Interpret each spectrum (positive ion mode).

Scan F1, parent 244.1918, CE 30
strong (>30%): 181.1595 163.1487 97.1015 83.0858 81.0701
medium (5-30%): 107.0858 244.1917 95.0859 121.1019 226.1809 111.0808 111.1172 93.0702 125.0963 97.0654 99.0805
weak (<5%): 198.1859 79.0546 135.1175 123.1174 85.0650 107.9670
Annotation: Ion formula C13H26NO3+; adduct and structure open. tR 3.1 min.
Peak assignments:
m/z 79.0546 C6H7+
m/z 81.0701 C6H9+
m/z 83.0858 C6H11+
m/z 93.0702 C7H9+
m/z 95.0859 C7H11+
m/z 97.0654 C6H9O+
m/z 97.1015 C7H13+
m/z 99.0805 C6H11O+
m/z 107.0858 C8H11+
m/z 111.0808 C7H11O+
m/z 111.1172 C8H15+
m/z 121.1019 C9H13+
m/z 123.1174 C9H15+
m/z 125.0963 C8H13O+
m/z 135.1175 C10H15+
m/z 163.1487 C12H19+ (CH7NO3 lost)
m/z 181.1595 C12H21O+ (CH5NO2 lost)
m/z 198.1859 C12H24NO+ (CH2O2 lost)
m/z 226.1809 C13H24NO2+ (H2O lost)
m/z 244.1917 C13H26NO3+ precursor

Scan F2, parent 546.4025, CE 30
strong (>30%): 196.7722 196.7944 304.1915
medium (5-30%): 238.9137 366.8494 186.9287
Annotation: No annotation. tR 3.0 min.

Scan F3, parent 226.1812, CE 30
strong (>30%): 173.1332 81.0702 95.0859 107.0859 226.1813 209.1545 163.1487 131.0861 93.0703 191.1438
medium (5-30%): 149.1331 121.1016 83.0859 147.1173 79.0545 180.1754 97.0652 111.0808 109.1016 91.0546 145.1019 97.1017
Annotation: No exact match. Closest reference: Brassylic acid, O=C(O)CCCCCCCCCCCC(=O)O ([M+H-H2O]+ 227.1642), shifted by -0.9840 (+HN -O). That gives C13H24NO2+. Probably O replaced by NH (such as acid to amide); the site is not known. Treat the relationship as a lead only. May be an in-source fragment of F1. tR 3.0 min.
Peak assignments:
m/z 79.0545 C6H7+
m/z 81.0702 C6H9+
m/z 83.0859 C6H11+
m/z 91.0546 C7H7+
m/z 93.0703 C7H9+
m/z 95.0859 C7H11+
m/z 97.0652 C6H9O+
m/z 97.1017 C7H13+
m/z 107.0859 C8H11+
m/z 109.1016 C8H13+
m/z 111.0808 C7H11O+
m/z 121.1016 C9H13+
m/z 131.0861 C10H11+ (C3H13NO2 lost)
m/z 145.1019 C11H13+ (C2H11NO2 lost)
m/z 147.1173 C11H15+ (C2H9NO2 lost)
m/z 149.1331 C11H17+ (C2H7NO2 lost)
m/z 163.1487 C12H19+ (CH5NO2 lost)
m/z 173.1332 C13H17+ (2 H2O + NH3 lost)
m/z 180.1754 C12H22N+ (CH2O2 lost)
m/z 191.1438 C13H19O+ (H2O + NH3 lost)
m/z 209.1545 C13H21O2+ (NH3 lost)
m/z 226.1813 C13H24NO2+ precursor

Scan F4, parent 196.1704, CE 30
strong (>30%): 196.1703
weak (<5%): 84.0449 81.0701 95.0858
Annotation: Ion formula C12H22NO+; adduct and structure open. tR 3.1 min.
Peak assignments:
m/z 81.0701 C6H9+
m/z 84.0449 C4H6NO+
m/z 95.0858 C7H11+
m/z 196.1703 C12H22NO+ precursor

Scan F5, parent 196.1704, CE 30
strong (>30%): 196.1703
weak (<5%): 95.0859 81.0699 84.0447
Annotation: Ion formula C12H22NO+; adduct and structure open. tR 3.1 min.
Peak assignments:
m/z 81.0699 C6H9+
m/z 84.0447 C4H6NO+
m/z 95.0859 C7H11+
m/z 196.1703 C12H22NO+ precursor

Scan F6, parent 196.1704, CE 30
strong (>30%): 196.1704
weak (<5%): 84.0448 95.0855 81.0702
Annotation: Ion formula C12H22NO+; adduct and structure open. tR 3.0 min.
Peak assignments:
m/z 81.0702 C6H9+
m/z 84.0448 C4H6NO+
m/z 95.0855 C7H11+
m/z 196.1704 C12H22NO+ precursor

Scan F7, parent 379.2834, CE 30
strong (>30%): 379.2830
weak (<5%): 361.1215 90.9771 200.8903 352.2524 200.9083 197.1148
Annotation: Unknown. tR 3.2 min.

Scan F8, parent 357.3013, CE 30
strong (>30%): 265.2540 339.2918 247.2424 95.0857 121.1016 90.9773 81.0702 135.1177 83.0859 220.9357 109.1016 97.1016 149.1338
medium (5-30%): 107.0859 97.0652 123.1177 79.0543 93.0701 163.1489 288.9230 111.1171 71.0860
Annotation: Ion C21H41O4+, likely [M+H]+ of C21H40O4; structure open. Likely class: Glycerolipids. tR 3.0 min.
Peak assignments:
m/z 71.0860 C5H11+
m/z 79.0543 C6H7+
m/z 81.0702 C6H9+
m/z 83.0859 C6H11+
m/z 93.0701 C7H9+
m/z 95.0857 C7H11+
m/z 97.0652 C6H9O+
m/z 97.1016 C7H13+
m/z 107.0859 C8H11+
m/z 109.1016 C8H13+
m/z 111.1171 C8H15+
m/z 121.1016 C9H13+
m/z 123.1177 C9H15+
m/z 135.1177 C10H15+
m/z 149.1338 C11H17+
m/z 163.1489 C12H19+
m/z 247.2424 C18H31+
m/z 265.2540 C18H33O+ (C3H8O3 lost)

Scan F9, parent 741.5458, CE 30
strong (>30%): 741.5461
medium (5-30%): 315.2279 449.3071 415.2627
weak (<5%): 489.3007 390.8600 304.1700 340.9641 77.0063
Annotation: Not annotated. tR 3.1 min.

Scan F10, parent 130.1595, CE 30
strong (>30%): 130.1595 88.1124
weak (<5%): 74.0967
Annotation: Ion formula C8H20N+; adduct and structure open. tR 3.2 min.
Peak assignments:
m/z 74.0967 C4H12N+ (C4H8 lost)
m/z 88.1124 C5H14N+ (C3H6 lost)
m/z 130.1595 C8H20N+ precursor

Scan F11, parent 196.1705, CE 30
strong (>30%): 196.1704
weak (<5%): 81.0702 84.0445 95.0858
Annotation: Ion formula C12H22NO+; adduct and structure open. tR 3.0 min.
Peak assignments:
m/z 81.0702 C6H9+
m/z 84.0445 C4H6NO+
m/z 95.0858 C7H11+
m/z 196.1704 C12H22NO+ precursor

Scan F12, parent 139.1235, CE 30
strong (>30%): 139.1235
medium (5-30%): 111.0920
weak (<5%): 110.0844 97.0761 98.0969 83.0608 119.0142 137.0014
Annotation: Ion formula C8H15N2+; adduct and structure open. tR 3.0 min.
Peak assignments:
m/z 83.0608 C4H7N2+ (C4H8 lost)
m/z 97.0761 C5H9N2+ (C3H6 lost)
m/z 98.0969 C6H12N+ (C2H3N lost)
m/z 111.0920 C6H11N2+ (C2H4 lost)
m/z 139.1235 C8H15N2+ precursor

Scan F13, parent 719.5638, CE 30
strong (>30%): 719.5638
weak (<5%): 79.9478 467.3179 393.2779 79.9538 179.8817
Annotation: No annotation. tR 3.1 min.

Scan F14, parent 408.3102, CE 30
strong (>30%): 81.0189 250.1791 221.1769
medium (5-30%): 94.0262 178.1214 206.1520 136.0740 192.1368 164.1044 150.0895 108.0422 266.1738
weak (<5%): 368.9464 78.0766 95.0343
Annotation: Unassigned. tR 3.0 min.

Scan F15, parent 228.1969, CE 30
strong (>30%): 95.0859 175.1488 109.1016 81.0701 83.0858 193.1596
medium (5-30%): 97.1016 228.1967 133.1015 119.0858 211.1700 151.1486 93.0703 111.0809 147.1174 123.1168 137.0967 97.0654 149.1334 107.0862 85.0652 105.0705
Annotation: Ion formula C13H26NO2+; adduct and structure open. Likely class: Fatty Acyls. tR 3.0 min.
Peak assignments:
m/z 81.0701 C6H9+
m/z 83.0858 C6H11+
m/z 85.0652 C5H9O+
m/z 93.0703 C7H9+
m/z 95.0859 C7H11+
m/z 97.0654 C6H9O+
m/z 97.1016 C7H13+
m/z 105.0705 C8H9+
m/z 107.0862 C8H11+
m/z 109.1016 C8H13+
m/z 111.0809 C7H11O+
m/z 119.0858 C9H11+
m/z 123.1168 C9H15+
m/z 133.1015 C10H13+ (C3H13NO2 lost)
m/z 147.1174 C11H15+ (C2H11NO2 lost)
m/z 149.1334 C11H17+ (C2H9NO2 lost)
m/z 151.1486 C11H19+ (C2H7NO2 lost)
m/z 175.1488 C13H19+ (2 H2O + NH3 lost)
m/z 193.1596 C13H21O+ (H2O + NH3 lost)
m/z 211.1700 C13H23O2+ (NH3 lost)
m/z 228.1967 C13H26NO2+ precursor

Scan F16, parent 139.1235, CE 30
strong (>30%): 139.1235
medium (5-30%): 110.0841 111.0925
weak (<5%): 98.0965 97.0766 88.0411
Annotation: Ion formula C8H15N2+; adduct and structure open. tR 3.1 min.
Peak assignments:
m/z 97.0766 C5H9N2+ (C3H6 lost)
m/z 98.0965 C6H12N+ (C2H3N lost)
m/z 111.0925 C6H11N2+ (C2H4 lost)
m/z 139.1235 C8H15N2+ precursor

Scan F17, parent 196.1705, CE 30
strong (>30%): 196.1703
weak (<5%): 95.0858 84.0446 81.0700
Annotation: Ion formula C12H22NO+; adduct and structure open. tR 3.1 min.
Peak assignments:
m/z 81.0700 C6H9+
m/z 84.0446 C4H6NO+
m/z 95.0858 C7H11+
m/z 196.1703 C12H22NO+ precursor

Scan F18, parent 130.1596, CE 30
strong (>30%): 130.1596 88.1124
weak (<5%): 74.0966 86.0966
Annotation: Ion formula C8H20N+; adduct and structure open. Likely class: Organonitrogen compounds. tR 3.0 min.
Peak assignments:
m/z 74.0966 C4H12N+ (C4H8 lost)
m/z 88.1124 C5H14N+ (C3H6 lost)
m/z 130.1596 C8H20N+ precursor

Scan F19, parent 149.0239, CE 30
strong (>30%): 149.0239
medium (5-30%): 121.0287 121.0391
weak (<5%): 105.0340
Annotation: Ion formula C8H5O3+; adduct and structure open. May be an in-source fragment. tR 3.2 min.
Peak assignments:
m/z 105.0340 C7H5O+ (CO2 lost)
m/z 121.0287 C7H5O2+ (CO lost)
m/z 149.0239 C8H5O3+ precursor

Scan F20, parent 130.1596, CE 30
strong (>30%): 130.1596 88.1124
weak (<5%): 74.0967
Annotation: Ion formula C8H20N+; adduct and structure open. tR 3.1 min.
Peak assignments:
m/z 74.0967 C4H12N+ (C4H8 lost)
m/z 88.1124 C5H14N+ (C3H6 lost)
m/z 130.1596 C8H20N+ precursor

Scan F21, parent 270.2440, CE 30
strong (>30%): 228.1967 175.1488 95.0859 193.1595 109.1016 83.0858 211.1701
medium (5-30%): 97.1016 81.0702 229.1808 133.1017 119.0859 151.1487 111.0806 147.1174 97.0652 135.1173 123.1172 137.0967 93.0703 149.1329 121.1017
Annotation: Ion formula C16H32NO2+; adduct and structure open. tR 3.0 min.
Peak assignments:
m/z 81.0702 C6H9+
m/z 83.0858 C6H11+
m/z 93.0703 C7H9+
m/z 95.0859 C7H11+
m/z 97.0652 C6H9O+
m/z 97.1016 C7H13+
m/z 109.1016 C8H13+
m/z 111.0806 C7H11O+
m/z 119.0859 C9H11+
m/z 121.1017 C9H13+
m/z 123.1172 C9H15+
m/z 133.1017 C10H13+
m/z 135.1173 C10H15+
m/z 137.0967 C9H13O+
m/z 147.1174 C11H15+
m/z 151.1487 C11H19+
m/z 175.1488 C13H19+ (C3H13NO2 lost)
m/z 193.1595 C13H21O+ (C3H11NO lost)
m/z 211.1701 C13H23O2+ (C3H9N lost)
m/z 228.1967 C13H26NO2+ (C3H6 lost)

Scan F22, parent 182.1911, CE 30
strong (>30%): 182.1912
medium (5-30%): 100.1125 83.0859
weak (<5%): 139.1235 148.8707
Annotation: Ion formula C12H24N+; adduct and structure open. tR 3.0 min.
Peak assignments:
m/z 83.0859 C6H11+ (C6H13N lost)
m/z 100.1125 C6H14N+ (C6H10 lost)
m/z 182.1912 C12H24N+ precursor

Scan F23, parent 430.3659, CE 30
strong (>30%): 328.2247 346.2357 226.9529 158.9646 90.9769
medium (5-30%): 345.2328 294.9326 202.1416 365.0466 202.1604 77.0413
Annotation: No annotation. tR 3.0 min.

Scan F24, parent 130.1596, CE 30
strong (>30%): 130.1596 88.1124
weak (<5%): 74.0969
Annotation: Ion formula C8H20N+; adduct and structure open. Likely class: Organonitrogen compounds. tR 3.0 min.
Peak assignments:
m/z 74.0969 C4H12N+ (C4H8 lost)
m/z 88.1124 C5H14N+ (C3H6 lost)
m/z 130.1596 C8H20N+ precursor

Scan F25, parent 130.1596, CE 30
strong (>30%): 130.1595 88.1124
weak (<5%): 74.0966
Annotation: Ion formula C8H20N+; adduct and structure open. Likely class: Organonitrogen compounds. tR 3.1 min.
Peak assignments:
m/z 74.0966 C4H12N+ (C4H8 lost)
m/z 88.1124 C5H14N+ (C3H6 lost)
m/z 130.1595 C8H20N+ precursor

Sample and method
Sample origin: Homo sapiens
Acquired on: Thermo Q Exactive Plus Orbitrap
Method: CSH, positive mode
Time: time point 8
Material: jejunum lumen supernatant
Run details: factor: Time point 8
Title: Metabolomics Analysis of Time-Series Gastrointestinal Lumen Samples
